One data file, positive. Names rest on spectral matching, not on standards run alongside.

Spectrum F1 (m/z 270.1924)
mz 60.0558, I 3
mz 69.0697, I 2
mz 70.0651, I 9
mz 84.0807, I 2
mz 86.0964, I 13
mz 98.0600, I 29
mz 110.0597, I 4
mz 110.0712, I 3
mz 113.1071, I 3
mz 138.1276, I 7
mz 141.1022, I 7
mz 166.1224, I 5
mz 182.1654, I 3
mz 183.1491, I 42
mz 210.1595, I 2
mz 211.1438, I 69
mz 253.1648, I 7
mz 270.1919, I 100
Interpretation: Peaks explained: 211.1438 C11H19N2O2+, 183.1491 C10H19N2O+, 98.0600 C5H8NO+, 86.0964 C5H12N+. Ion C12H24N5O2+, likely [M+H]+ of C12H23N5O2; structure open. Class: Carboxylic acids and derivatives. Observed at 3.0 min.
Possible structures for C12H23N5O2 [M+H]+ (probability): cyclo(L-Leu-Arg), CC(C)CC1NC(=O)C(CCCNC(=N)N)NC1=O, p=0.44; CCC(C)C1NC(=O)C(CCCNC(=N)N)NC1=O (in silico), p=0.07; not listed, p=0.49

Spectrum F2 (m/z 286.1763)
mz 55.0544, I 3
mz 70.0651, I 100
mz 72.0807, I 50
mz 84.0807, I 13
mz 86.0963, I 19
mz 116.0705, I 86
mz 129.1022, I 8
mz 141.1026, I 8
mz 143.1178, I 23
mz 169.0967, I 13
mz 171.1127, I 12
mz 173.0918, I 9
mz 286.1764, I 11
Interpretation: Main product ions: 143.1178 C7H15N2O+, 116.0705 C5H10NO2+, 72.0807 C4H10N+, 70.0651 C4H8N+. Ion C13H24N3O4+, likely [M+H]+ of C13H23N3O4; structure open. Class: Carboxylic acids and derivatives. Observed at 3.0 min.
Possible structures for C13H23N3O4 [M+H]+ (probability): Ala-Val-Pro, CC(N)C(=O)NC(C(=O)N1CCCC1C(=O)O)C(C)C, p=0.51; Val-Ala-Pro, CC(NC(=O)C(N)C(C)C)C(=O)N1CCCC1C(=O)O, p=0.04; CC(C)CC(N)C(=O)NCC(=O)N1CCCC1C(=O)O, p=0.04; not listed, p=0.41

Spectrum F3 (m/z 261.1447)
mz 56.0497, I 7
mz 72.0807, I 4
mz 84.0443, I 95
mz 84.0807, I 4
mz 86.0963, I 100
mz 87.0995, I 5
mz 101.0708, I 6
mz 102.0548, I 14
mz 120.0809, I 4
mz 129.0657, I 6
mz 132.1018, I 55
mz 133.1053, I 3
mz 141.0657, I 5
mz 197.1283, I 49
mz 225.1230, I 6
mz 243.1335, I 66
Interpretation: Fragment formulas: 243.1335 C11H19N2O4+, 86.0963 C5H12N+, 84.0443 C4H6NO+. Ion C11H21N2O5+, likely [M+H]+ of C11H20N2O5; structure open. Class: Carboxylic acids and derivatives. Observed at 3.0 min.
Possible structures for C11H20N2O5 [M+H]+ (probability): glutamylisoleucine, CCC(C)C(NC(=O)C(N)CCC(=O)O)C(=O)O, p=0.43; Glu-Leu, CC(C)CC(NC(=O)C(N)CCC(=O)O)C(=O)O, p=0.03; gamma-Glu-Ile, CCC(C)C(NC(=O)CCC(N)C(=O)O)C(=O)O, p=0.03; not listed, p=0.51

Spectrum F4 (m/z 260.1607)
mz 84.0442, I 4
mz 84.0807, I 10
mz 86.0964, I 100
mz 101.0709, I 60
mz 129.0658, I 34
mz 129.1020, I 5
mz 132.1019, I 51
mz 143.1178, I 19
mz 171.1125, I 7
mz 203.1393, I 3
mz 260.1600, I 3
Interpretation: Fragment formulas: 143.1178 C7H15N2O+, 132.1019 C6H14NO2+, 129.0658 C5H9N2O2+, 101.0709 C4H9N2O+, 86.0964 C5H12N+, 84.0807 C5H10N+. Ion C11H22N3O4+, likely [M+H]+ of C11H21N3O4; structure open. Class: Carboxylic acids and derivatives. Observed at 3.0 min.

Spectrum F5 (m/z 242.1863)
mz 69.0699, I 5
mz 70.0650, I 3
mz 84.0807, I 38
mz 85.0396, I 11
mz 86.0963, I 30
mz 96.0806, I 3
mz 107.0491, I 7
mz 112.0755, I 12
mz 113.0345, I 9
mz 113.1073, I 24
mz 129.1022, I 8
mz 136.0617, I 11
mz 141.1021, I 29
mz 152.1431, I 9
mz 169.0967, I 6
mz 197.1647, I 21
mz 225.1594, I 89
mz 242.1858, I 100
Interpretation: Assigned ions: 225.1594 C12H21N2O2+, 141.1021 C7H13N2O+, 86.0963 C5H12N+, 84.0807 C5H10N+. Ion C12H24N3O2+, likely [M+H]+ of C12H23N3O2; structure open. Observed at 3.0 min.
Possible structures for C12H23N3O2 [M+H]+ (probability): 3-(4-aminobutyl)-6-(2-methylpropyl)piperazine-2,5-dione, CC(C)CC1NC(=O)C(CCCCN)NC1=O, p=0.40; 3-(4-aminobutyl)-6-[(2S)-butan-2-yl]piperazine-2,5-dione, CCC(C)C1NC(=O)C(CCCCN)NC1=O (in silico), p=0.10; not listed, p=0.50

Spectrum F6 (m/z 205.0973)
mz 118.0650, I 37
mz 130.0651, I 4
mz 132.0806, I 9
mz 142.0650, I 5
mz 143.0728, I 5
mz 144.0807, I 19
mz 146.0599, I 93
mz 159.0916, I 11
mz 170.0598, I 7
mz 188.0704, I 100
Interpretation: Peaks explained: 188.0704 C11H10NO2+, 159.0916 C10H11N2+, 146.0599 C9H8NO+, 144.0807 C10H10N+, 132.0806 C9H10N+, 118.0650 C8H8N+. Neutral formula C11H12N2O2 ([M+H]+); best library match Tryptophan, SMILES c1(CC(N)C(=O)O)c[nH]c2ccccc12. Belongs to Organoheterocyclic compounds / Indoles and derivatives. Observed at 3.0 min.

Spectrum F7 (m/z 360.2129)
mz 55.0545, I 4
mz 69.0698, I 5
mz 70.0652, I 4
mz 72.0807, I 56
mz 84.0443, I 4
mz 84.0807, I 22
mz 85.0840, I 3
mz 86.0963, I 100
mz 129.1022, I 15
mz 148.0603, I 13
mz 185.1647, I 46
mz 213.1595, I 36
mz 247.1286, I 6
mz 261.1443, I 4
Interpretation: Fragment formulas: 86.0963 C5H12N+, 72.0807 C4H10N+. Ion C16H30N3O6+, likely [M+H]+ of C16H29N3O6; structure open. Observed at 3.0 min.
Possible structures for C16H29N3O6 [M+H]+ (probability): Ile-Val-Glu, CCC(C)C(N)C(=O)NC(C(=O)NC(CCC(=O)O)C(=O)O)C(C)C, p=0.48; Leu-Val-Glu, CC(C)CC(N)C(=O)NC(C(=O)NC(CCC(=O)O)C(=O)O)C(C)C, p=0.06; Val-Ile-Glu, CCC(C)C(NC(=O)C(N)C(C)C)C(=O)NC(CCC(=O)O)C(=O)O, p=0.04; not listed, p=0.42

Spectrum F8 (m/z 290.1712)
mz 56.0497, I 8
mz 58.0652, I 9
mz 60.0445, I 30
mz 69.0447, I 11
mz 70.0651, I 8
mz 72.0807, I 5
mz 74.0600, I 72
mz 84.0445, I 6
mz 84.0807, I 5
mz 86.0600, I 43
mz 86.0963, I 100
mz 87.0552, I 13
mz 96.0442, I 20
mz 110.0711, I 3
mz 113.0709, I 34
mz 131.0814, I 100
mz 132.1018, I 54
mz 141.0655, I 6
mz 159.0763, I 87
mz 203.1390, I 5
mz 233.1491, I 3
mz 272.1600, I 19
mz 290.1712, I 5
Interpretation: Assigned ions: 159.0763 C6H11N2O3+, 132.1018 C6H14NO2+, 131.0814 C5H11N2O2+, 86.0963 C5H12N+, 86.0600 C4H8NO+, 74.0600 C3H8NO+. Ion C12H24N3O5+, likely [M+H]+ of C12H23N3O5; structure open. Class: Carboxylic acids and derivatives. Observed at 3.0 min.
Possible structures for C12H23N3O5 [M+H]+ (probability): Gly-Thr-Leu, CC(C)CC(NC(=O)C(NC(=O)CN)C(C)O)C(=O)O, p=0.15; Gly-Thr-Ile, CCC(C)C(NC(=O)C(NC(=O)CN)C(C)O)C(=O)O, p=0.03; not listed, p=0.82

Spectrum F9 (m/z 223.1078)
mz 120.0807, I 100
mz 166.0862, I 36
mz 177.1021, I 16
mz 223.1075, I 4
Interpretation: Peaks explained: 177.1021 C10H13N2O+, 166.0862 C9H12NO2+, 120.0807 C8H10N+. Glycyl-L-phenylalanine, C11H14N2O3, [M+H]+, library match (level 2). SMILES NCC(=O)NC(Cc1ccccc1)C(=O)O. Compound class: Organic acids and derivatives / Carboxylic acids and derivatives. Observed at 3.0 min.

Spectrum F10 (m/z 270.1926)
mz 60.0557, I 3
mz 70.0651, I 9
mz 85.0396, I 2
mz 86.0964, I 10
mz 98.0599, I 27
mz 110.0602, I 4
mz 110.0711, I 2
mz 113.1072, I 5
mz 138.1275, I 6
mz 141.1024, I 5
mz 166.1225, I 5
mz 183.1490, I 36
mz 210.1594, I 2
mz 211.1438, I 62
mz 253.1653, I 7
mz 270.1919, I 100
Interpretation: Main product ions: 211.1438 C11H19N2O2+, 183.1490 C10H19N2O+, 98.0599 C5H8NO+. Ion C12H24N5O2+, likely [M+H]+ of C12H23N5O2; structure open. Class: Carboxylic acids and derivatives. Observed at 3.0 min.
Possible structures for C12H23N5O2 [M+H]+ (probability): cyclo(L-Leu-Arg), CC(C)CC1NC(=O)C(CCCNC(=N)N)NC1=O, p=0.44; CCC(C)C1NC(=O)C(CCCNC(=N)N)NC1=O (in silico), p=0.07; not listed, p=0.49

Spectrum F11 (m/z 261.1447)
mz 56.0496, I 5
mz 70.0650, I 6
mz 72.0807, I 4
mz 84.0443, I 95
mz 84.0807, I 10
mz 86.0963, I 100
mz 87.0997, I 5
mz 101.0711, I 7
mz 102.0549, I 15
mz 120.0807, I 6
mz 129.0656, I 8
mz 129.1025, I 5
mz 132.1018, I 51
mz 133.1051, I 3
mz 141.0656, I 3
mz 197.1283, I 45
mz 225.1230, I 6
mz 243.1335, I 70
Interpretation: Fragment formulas: 86.0963 C5H12N+, 84.0443 C4H6NO+. Ion C11H21N2O5+, likely [M+H]+ of C11H20N2O5; structure open. Class: Carboxylic acids and derivatives. Observed at 3.0 min.
Possible structures for C11H20N2O5 [M+H]+ (probability): glutamylisoleucine, CCC(C)C(NC(=O)C(N)CCC(=O)O)C(=O)O, p=0.43; Glu-Leu, CC(C)CC(NC(=O)C(N)CCC(=O)O)C(=O)O, p=0.03; gamma-Glu-Ile, CCC(C)C(NC(=O)CCC(N)C(=O)O)C(=O)O, p=0.03; not listed, p=0.51

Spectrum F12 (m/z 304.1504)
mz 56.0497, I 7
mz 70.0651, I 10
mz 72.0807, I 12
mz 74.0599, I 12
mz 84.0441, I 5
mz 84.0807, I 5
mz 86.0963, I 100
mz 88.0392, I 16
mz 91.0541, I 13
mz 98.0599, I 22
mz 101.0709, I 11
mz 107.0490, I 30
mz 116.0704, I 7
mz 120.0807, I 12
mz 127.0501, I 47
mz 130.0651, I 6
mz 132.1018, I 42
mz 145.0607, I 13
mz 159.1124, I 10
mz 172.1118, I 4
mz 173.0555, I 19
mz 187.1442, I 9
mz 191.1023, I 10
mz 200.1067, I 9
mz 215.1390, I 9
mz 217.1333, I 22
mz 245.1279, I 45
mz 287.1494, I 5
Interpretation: Assigned ions: 132.1018 C6H14NO2+, 127.0501 C5H7N2O2+, 86.0963 C5H12N+. Ion C12H22N3O6+, likely [M+H]+ of C12H21N3O6; structure open. Observed at 3.0 min.

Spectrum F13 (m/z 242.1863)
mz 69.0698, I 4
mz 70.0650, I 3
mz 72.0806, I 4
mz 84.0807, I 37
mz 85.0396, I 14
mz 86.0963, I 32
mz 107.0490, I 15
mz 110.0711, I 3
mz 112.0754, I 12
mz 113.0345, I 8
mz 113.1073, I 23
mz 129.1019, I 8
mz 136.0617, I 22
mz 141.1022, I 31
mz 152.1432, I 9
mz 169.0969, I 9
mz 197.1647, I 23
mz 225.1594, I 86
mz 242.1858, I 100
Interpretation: Assigned ions: 225.1594 C12H21N2O2+, 86.0963 C5H12N+, 84.0807 C5H10N+. Ion C12H24N3O2+, likely [M+H]+ of C12H23N3O2; structure open. Observed at 3.1 min.
Possible structures for C12H23N3O2 [M+H]+ (probability): 3-(4-aminobutyl)-6-(2-methylpropyl)piperazine-2,5-dione, CC(C)CC1NC(=O)C(CCCCN)NC1=O, p=0.40; 3-(4-aminobutyl)-6-[(2S)-butan-2-yl]piperazine-2,5-dione, CCC(C)C1NC(=O)C(CCCCN)NC1=O (in silico), p=0.10; not listed, p=0.50

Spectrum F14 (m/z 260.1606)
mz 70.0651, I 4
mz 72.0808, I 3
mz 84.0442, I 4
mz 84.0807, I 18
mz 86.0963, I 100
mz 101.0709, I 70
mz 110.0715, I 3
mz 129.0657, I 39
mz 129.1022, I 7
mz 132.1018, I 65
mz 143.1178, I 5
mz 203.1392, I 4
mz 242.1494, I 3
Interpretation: Peaks explained: 132.1018 C6H14NO2+, 101.0709 C4H9N2O+, 86.0963 C5H12N+. Ion C11H22N3O4+, likely [M+H]+ of C11H21N3O4; structure open. Class: Carboxylic acids and derivatives. Observed at 3.1 min.

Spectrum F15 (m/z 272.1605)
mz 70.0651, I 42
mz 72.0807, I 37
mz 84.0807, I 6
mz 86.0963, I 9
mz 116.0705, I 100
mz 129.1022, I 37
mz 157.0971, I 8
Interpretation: Composition C12H22N3O4+; not identified further. Observed at 3.1 min.

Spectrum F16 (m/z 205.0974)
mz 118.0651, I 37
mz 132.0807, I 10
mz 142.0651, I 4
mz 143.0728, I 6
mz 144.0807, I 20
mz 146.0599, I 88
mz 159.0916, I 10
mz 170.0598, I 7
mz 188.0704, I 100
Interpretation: Peaks explained: 188.0704 C11H10NO2+, 146.0599 C9H8NO+, 118.0651 C8H8N+. [M+H]+, C11H12N2O2, NC(Cc1c[nH]c2ccccc12)C(=O)O, Tryptophan [level 2]. Compound class: Organoheterocyclic compounds / Indoles and derivatives. Observed at 3.1 min.

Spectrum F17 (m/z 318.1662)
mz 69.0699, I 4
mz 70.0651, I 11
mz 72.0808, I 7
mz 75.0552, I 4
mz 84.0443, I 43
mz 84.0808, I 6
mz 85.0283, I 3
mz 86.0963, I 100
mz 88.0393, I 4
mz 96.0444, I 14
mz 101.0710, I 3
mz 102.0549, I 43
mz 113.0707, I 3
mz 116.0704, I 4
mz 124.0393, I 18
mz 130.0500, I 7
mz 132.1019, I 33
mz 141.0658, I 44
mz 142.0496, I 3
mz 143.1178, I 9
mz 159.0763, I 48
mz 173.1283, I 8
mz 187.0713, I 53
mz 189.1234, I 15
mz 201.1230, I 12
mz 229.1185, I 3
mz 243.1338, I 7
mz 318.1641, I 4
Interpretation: Peaks explained: 187.0713 C7H11N2O4+, 86.0963 C5H12N+. Ion C13H24N3O6+, likely [M+H]+ of C13H23N3O6; structure open. Observed at 3.1 min.

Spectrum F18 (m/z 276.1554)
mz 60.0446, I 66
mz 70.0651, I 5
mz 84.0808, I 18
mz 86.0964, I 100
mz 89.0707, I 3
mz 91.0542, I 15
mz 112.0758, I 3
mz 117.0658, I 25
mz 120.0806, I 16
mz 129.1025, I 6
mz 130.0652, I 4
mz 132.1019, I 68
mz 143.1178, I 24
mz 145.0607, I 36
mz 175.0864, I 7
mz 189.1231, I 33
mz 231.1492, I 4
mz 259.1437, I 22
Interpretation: Assigned ions: 145.0607 C5H9N2O3+, 132.1019 C6H14NO2+, 86.0964 C5H12N+, 60.0446 C2H6NO+. Ion C11H22N3O5+, likely [M+H]+ of C11H21N3O5; structure open. Class: Carboxylic acids and derivatives. Observed at 3.1 min.
Possible structures for C11H21N3O5 [M+H]+ (probability): Ser-Gly-Leu, CC(C)CC(NC(=O)CNC(=O)C(N)CO)C(=O)O, p=0.28; Ser-Gly-Ile, CCC(C)C(NC(=O)CNC(=O)C(N)CO)C(=O)O, p=0.09; not listed, p=0.63

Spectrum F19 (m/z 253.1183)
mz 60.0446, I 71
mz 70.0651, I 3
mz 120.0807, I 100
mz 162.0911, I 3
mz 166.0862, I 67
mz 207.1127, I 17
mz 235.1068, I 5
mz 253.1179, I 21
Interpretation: The precursor loses CH2O2 (formic acid (or H2O + CO)) to 207.1127, C3H5NO2 (a serine residue) to 166.0862. Marker ions: 120.0807 phenylalanine immonium. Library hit: Ser-phe; C12H16N2O4; [M+H]+; NC(CO)C(=O)NC(Cc1ccccc1)C(=O)O. Class: Organic acids and derivatives / Carboxylic acids and derivatives. Observed at 3.1 min.

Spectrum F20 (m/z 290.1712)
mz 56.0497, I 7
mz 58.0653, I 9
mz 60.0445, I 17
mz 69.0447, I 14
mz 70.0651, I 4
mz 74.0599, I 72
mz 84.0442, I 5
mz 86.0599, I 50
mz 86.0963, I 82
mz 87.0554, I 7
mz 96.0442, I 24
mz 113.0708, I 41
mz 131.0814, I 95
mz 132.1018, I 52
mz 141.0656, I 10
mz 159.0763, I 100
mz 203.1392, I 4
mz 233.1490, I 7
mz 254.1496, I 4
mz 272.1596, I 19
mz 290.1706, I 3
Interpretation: Fragments: 159.0763 C6H11N2O3+, 131.0814 C5H11N2O2+, 86.0963 C5H12N+, 74.0599 C3H8NO+. Ion C12H24N3O5+, likely [M+H]+ of C12H23N3O5; structure open. Class: Carboxylic acids and derivatives. Observed at 3.1 min.
Possible structures for C12H23N3O5 [M+H]+ (probability): Gly-Thr-Leu, CC(C)CC(NC(=O)C(NC(=O)CN)C(C)O)C(=O)O, p=0.15; Gly-Thr-Ile, CCC(C)C(NC(=O)C(NC(=O)CN)C(C)O)C(=O)O, p=0.03; not listed, p=0.82

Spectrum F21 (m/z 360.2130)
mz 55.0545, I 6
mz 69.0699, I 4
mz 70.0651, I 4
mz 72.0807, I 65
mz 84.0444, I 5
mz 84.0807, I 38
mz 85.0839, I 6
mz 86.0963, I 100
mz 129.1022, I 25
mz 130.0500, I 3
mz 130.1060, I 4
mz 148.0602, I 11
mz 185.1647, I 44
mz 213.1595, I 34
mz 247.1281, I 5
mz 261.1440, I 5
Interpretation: Peaks explained: 213.1595 C11H21N2O2+, 185.1647 C10H21N2O+, 129.1022 C6H13N2O+, 86.0963 C5H12N+, 84.0807 C5H10N+, 72.0807 C4H10N+. Ion C16H30N3O6+, likely [M+H]+ of C16H29N3O6; structure open. Class: Polypeptides. Observed at 3.1 min.
Possible structures for C16H29N3O6 [M+H]+ (probability): Ile-Val-Glu, CCC(C)C(N)C(=O)NC(C(=O)NC(CCC(=O)O)C(=O)O)C(C)C, p=0.48; Leu-Val-Glu, CC(C)CC(N)C(=O)NC(C(=O)NC(CCC(=O)O)C(=O)O)C(C)C, p=0.06; Val-Ile-Glu, CCC(C)C(NC(=O)C(N)C(C)C)C(=O)NC(CCC(=O)O)C(=O)O, p=0.04; not listed, p=0.42

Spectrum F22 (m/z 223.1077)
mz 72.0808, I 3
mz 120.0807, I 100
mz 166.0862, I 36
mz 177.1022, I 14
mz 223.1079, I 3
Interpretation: Peaks explained: 177.1022 C10H13N2O+, 166.0862 C9H12NO2+, 120.0807 C8H10N+. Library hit: Glycyl-L-phenylalanine; C11H14N2O3; [M+H]+; NCC(=O)NC(Cc1ccccc1)C(=O)O. Observed at 3.1 min.

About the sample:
Organism or sample type: Mus musculus
MS platform: Q Exactive
Dataset: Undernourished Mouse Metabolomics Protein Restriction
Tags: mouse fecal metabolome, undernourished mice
